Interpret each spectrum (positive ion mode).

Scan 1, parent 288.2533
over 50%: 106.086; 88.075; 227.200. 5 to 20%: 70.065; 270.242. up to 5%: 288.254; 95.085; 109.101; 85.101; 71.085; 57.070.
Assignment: Main product ions: 106.086 C4H12NO2+, 88.075 C4H10NO+. Putatively Lauryl diethanolamide (C16H33NO3, [M+H]+): CCCCCCCCCCCC(=O)N(CCO)CCO Chain, branch and double-bond positions are not determined. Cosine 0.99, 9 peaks. Elutes at 16.4 min.

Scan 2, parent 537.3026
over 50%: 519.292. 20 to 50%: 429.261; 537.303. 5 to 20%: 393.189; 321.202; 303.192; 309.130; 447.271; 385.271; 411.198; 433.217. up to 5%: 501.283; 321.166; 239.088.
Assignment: Fragments: 519.292 C27H44NaO8+, 429.261 C24H38NaO5+. Ion C27H46NaO9+, likely [M+Na]+ of C27H46O9; structure open. Elutes at 16.4 min.

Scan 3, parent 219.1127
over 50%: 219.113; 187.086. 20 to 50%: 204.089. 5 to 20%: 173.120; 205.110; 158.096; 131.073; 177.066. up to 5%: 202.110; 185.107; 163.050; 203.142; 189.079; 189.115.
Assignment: Fragments: 187.086 C11H11N2O+, 177.066 C9H9N2O2+, 158.096 C11H12N+. Ion C12H15N2O2+, likely [M+H]+ of C12H14N2O2; structure open. Elutes at 16.6 min.
Chance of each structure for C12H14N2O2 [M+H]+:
- 31% 2,2,4-trimethyl-6-nitro-1H-quinoline, CC1=CC(C)(C)Nc2ccc([N+](=O)[O-])cc21
- 21% 2,2,4-trimethyl-7-nitro-1H-quinoline, CC1=CC(C)(C)Nc2cc([N+](=O)[O-])ccc21
- 6% 1,3,3-trimethyl-2-methylidene-5-nitroindole, C=C1N(C)c2ccc([N+](=O)[O-])cc2C1(C)C
- 42% other

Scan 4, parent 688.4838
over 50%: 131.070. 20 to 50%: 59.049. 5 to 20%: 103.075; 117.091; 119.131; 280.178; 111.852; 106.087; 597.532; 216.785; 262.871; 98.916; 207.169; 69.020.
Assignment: Assigned ions: 131.070 C6H11O3+, 117.091 C6H13O2+, 103.075 C5H11O2+, 59.049 C3H7O+. Ion C33H70NO13+, likely [M+NH4]+ of C33H66O13; structure open. Elutes at 16.7 min.
Chance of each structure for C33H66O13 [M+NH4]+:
- 10% CC(O)COC(C)COC(C)COC(C)COC(C)COC(C)COC(C)COC(C)COC(C)COC(C)COC(C)C(=O)O (in silico)
- 8% CC(O)COC(C)COC(C)COC(C)COC(C)COC(C)COC(C)COC(C)COC(C)COC(C)COCCC(=O)O
- 82% other

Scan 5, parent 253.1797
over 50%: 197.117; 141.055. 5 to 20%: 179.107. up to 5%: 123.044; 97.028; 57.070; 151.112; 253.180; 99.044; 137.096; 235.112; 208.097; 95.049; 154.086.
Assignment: Assigned ions: 197.117 C11H17O3+, 179.107 C11H15O2+, 141.055 C7H9O3+. The ion is C15H25O3+. Elutes at 17.0 min.

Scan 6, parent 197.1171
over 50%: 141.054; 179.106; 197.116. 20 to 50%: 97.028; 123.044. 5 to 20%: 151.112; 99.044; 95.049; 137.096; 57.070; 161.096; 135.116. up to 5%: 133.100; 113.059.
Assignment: Peaks explained: 179.106 C11H15O2+, 141.054 C7H9O3+, 123.044 C7H7O2+, 97.028 C5H5O2+. The ion is C11H17O3+. Elutes at 17.0 min.

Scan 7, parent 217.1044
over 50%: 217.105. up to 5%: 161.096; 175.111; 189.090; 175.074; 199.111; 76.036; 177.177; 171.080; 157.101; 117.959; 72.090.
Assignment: Unknown. Elutes at 17.0 min.

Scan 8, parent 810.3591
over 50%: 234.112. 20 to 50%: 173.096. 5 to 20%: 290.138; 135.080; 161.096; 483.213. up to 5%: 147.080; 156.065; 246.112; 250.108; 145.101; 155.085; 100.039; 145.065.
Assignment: Unknown. Elutes at 17.3 min.

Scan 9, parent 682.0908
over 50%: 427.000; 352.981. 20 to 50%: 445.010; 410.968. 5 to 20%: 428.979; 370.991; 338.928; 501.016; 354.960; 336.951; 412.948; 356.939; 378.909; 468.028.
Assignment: Not annotated. Elutes at 17.4 min.

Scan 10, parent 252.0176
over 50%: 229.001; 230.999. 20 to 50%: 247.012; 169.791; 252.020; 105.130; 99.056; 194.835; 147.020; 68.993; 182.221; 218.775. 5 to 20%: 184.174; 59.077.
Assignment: No confident match or formula. Elutes at 17.4 min.

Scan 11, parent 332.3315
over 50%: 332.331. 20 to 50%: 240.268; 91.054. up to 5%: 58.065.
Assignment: [M]+ of C23H42N: Benzyl-dimethyl-tetradecylammonium, CCCCCCCCCCCCCC[N+](C)(C)Cc1ccccc1, or an isomer much like it. Elutes at 17.4 min.
Chance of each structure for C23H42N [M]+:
- 97% Benzyl-dimethyl-tetradecylammonium, CCCCCCCCCCCCCC[N+](C)(C)Cc1ccccc1
- 3% other

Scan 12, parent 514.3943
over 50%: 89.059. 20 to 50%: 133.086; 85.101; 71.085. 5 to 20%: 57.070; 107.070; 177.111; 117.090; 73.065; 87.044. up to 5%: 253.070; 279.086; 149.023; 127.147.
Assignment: Main product ions: 133.086 C6H13O3+, 89.059 C4H9O2+, 85.101 C6H13+. Ion C25H56NO9+, likely [M+NH4]+ of C25H52O9; structure open. Likely class: Organooxygen compounds. Elutes at 17.6 min.
Chance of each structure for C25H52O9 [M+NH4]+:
- 46% CCCCCCCCCOCCOCCOCCOCCOCCOCCOCCOCCO
- 3% CC(C)CCCCCCOCCOCCOCCOCCOCCOCCOCCOCCO (in silico)
- 51% other

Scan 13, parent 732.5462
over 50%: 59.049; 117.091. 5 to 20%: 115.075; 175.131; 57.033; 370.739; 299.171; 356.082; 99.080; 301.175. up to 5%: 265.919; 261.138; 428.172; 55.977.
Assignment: Fragment formulas: 117.091 C6H13O2+, 115.075 C6H11O2+, 99.080 C6H11O+, 59.049 C3H7O+, 57.033 C3H5O+. Best structure, with high confidence: PPG (12), CC(O)COC(C)COC(C)COC(C)COC(C)COC(C)COC(C)COC(C)COC(C)COC(C)COC(C)COC(C)CO (C36H74O13, [M+NH4]+). Likely class: Organooxygen compounds. Elutes at 17.7 min.
Chance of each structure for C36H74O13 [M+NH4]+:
- 93% PPG (12), CC(O)COC(C)COC(C)COC(C)COC(C)COC(C)COC(C)COC(C)COC(C)COC(C)COC(C)COC(C)CO
- 7% other

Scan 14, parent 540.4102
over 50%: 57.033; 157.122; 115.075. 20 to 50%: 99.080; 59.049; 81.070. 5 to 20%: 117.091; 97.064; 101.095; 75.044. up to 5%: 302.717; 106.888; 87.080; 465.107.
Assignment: Peaks explained: 157.122 C9H17O2+, 115.075 C6H11O2+, 99.080 C6H11O+, 57.033 C3H5O+. Ion C27H58NO9+, likely [M+NH4]+ of C27H54O9; structure open. Likely class: Organooxygen compounds. Elutes at 17.7 min.
Chance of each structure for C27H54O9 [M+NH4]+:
- 19% C=CCOCC(C)OCC(C)OCC(C)OCC(C)OCC(C)OCC(C)OCC(C)OCC(C)O (in silico)
- 3% C=CCOC(C)COC(C)COC(C)COC(C)COC(C)COC(C)COC(C)COC(C)CO (in silico)
- 78% other

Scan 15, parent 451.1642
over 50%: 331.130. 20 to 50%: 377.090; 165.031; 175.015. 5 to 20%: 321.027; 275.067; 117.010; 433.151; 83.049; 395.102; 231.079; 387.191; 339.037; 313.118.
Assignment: No confident match or formula. Elutes at 18.0 min.

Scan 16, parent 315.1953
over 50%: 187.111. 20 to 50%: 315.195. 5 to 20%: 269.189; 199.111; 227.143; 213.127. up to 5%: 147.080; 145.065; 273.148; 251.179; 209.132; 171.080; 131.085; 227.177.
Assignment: Neutral losses: CH2O2 (formic acid (or H2O + CO)) to 269.189. C20H26O3, seen as [M+H]+. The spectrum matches 1,4a-dimethyl-9-oxo-7-propan-2-yl-3,4,10,10a-tetrahydro-2H-phenanthrene-1-carboxylic acid, CC(C)c1ccc2c(c1)C(=O)CC1C(C)(C(=O)O)CCCC21C (MSI level 2). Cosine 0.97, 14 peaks. Elutes at 18.0 min.

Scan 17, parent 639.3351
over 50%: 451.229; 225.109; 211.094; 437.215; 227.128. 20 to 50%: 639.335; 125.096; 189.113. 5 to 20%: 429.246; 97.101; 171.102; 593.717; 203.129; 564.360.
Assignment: Assigned ions: 451.229 C22H36NaO8+, 225.109 C10H18NaO4+, 211.094 C9H16NaO4+. Ion C31H52NaO12+, likely [M+Na]+ of C31H52O12; structure open. Elutes at 18.4 min.

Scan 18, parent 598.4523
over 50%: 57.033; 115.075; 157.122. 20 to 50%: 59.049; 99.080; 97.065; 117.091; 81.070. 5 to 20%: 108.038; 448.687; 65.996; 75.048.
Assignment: Fragments: 157.122 C9H17O2+, 115.075 C6H11O2+, 59.049 C3H7O+, 57.033 C3H5O+. Ion C30H64NO10+, likely [M+NH4]+ of C30H60O10; structure open. Likely class: Organooxygen compounds. Elutes at 18.5 min.
Chance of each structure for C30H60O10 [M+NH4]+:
- 18% C=CCOCC(C)OCC(C)OCC(C)OCC(C)OCC(C)OCC(C)OCC(C)OCC(C)OCC(C)O (in silico)
- 5% C=CCOC(C)COC(C)COC(C)COC(C)COC(C)COC(C)COC(C)COC(C)COC(C)CO (in silico)
- 77% other

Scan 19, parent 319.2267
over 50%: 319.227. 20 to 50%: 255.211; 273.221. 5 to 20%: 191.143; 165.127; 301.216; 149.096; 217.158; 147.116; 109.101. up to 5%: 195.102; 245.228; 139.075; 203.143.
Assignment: Peaks explained: 273.221 C19H29O+, 255.211 C19H27+. Level 3: related to the [M+H-H2O]+ ion of 7-hydroxy-1,4a-dimethyl-9-oxo-7-propan-2-yl-2,3,4,4b,5,6,10,10a-octahydrophenanthrene-1-carboxylic acid, CC(C)C1(O)C=C2C(=O)CC3C(C)(C(=O)O)CCCC3(C)C2CC1, with +H2 (+2.0157 Da). 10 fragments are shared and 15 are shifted. Ion formula C20H31O3+. Most simply two more hydrogens (a reduced form), position undetermined. Treat the relationship as a lead only. Elutes at 18.6 min.

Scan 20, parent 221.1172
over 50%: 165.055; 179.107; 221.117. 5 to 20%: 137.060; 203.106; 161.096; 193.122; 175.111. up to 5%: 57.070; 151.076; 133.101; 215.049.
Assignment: Assigned ions: 203.106 C13H15O2+, 179.107 C11H15O2+, 165.055 C9H9O3+, 137.060 C8H9O2+. The ion is C13H17O3+. Elutes at 18.6 min.

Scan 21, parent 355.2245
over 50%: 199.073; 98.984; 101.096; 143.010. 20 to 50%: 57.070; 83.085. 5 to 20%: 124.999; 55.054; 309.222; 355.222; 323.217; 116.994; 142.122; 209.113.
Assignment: Fragments: 199.073 C6H16O5P+, 143.010 C2H8O5P+, 101.096 C6H13O+, 98.984 H4O4P+. Ion C16H36O6P+, likely [M+H]+ of C16H35O6P; structure open. Likely class: Organic phosphoric acids and derivatives. Elutes at 18.6 min.
Chance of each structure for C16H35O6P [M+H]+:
- 22% CCCCOCCOP(=O)(OCCCC)OCCOCCCC (in silico)
- 78% other

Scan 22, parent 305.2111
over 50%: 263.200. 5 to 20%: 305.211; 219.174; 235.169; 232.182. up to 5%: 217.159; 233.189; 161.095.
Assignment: Fragment formulas: 263.200 C17H27O2+, 235.169 C15H23O2+, 219.174 C15H23O+. The ion is C19H29O3+. Elutes at 18.7 min.

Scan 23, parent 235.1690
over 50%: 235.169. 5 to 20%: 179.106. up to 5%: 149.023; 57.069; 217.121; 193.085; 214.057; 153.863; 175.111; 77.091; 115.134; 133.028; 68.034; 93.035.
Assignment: Fragment formulas: 179.106 C11H15O2+, 57.069 C4H9+. Ion C15H23O2+, likely [M+H]+ of C15H22O2; structure open. Elutes at 18.7 min.

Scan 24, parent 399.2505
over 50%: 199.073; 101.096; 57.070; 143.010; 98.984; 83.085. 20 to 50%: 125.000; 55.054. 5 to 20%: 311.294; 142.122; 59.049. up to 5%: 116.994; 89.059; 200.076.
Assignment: Main product ions: 199.073 C6H16O5P+, 143.010 C2H8O5P+, 101.096 C6H13O+, 57.070 C4H9+. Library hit: Tri(butoxyethyl)phosphate; C18H39O7P; [M+H]+; O(CCOCCCC)P(=O)(OCCOCCCC)OCCOCCCC. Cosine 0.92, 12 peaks. Elutes at 18.8 min.

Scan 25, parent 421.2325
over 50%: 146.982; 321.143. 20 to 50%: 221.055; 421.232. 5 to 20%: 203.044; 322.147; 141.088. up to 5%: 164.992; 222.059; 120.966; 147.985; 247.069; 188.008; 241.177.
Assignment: Assigned ions: 321.143 C12H27NaO6P+, 146.982 C2H5NaO4P+. Ion C18H39NaO7P+, likely [M+Na]+ of C18H39O7P; structure open. Likely class: Organic phosphoric acids and derivatives. Elutes at 18.8 min.
Chance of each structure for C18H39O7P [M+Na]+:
- 17% Tri(butoxyethyl)phosphate, CCCCOCCOP(=O)(OCCOCCCC)OCCOCCCC
- 83% other

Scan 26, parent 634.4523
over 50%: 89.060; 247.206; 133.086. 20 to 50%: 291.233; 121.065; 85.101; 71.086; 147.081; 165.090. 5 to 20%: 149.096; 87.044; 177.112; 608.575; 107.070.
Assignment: Main product ions: 247.206 C17H27O+, 133.086 C6H13O3+, 89.060 C4H9O2+. Level 3: C33H60O10 | [M+NH4]+ | Nonoxynol-9 or isomer | CCCCCCCCCc1ccc(OCCOCCOCCOCCOCCOCCOCCOCCOCCO)cc1. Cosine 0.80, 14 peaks. Elutes at 19.4 min.

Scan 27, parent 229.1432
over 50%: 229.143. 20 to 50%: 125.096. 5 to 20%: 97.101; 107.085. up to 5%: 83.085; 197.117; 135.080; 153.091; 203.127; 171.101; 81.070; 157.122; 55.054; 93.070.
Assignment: Peaks explained: 197.117 C11H17O3+, 135.080 C9H11O+, 125.096 C8H13O+, 107.085 C8H11+, 97.101 C7H13+, 83.085 C6H11+. The ion is C12H21O4+. Elutes at 19.9 min.

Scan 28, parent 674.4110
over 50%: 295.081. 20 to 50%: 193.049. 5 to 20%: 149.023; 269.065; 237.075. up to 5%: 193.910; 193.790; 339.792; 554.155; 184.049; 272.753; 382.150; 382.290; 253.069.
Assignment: No annotation. Elutes at 20.1 min.

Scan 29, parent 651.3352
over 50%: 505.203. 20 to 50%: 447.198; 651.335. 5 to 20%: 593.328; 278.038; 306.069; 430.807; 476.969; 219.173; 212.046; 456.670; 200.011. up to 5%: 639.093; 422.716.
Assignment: No annotation. Elutes at 20.2 min.

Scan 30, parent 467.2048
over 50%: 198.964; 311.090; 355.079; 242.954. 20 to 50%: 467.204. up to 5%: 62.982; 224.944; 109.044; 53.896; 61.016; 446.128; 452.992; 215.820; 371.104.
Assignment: No confident match or formula. Elutes at 20.4 min.

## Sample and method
Source given for the study: environmental samples
Acquired on: Q Exactive
Preparation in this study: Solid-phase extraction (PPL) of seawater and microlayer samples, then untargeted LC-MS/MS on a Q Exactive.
Setting: seaspray mesocosm
Material: sea surface microlayer
Extract: solid-phase extraction (PPL)
Study: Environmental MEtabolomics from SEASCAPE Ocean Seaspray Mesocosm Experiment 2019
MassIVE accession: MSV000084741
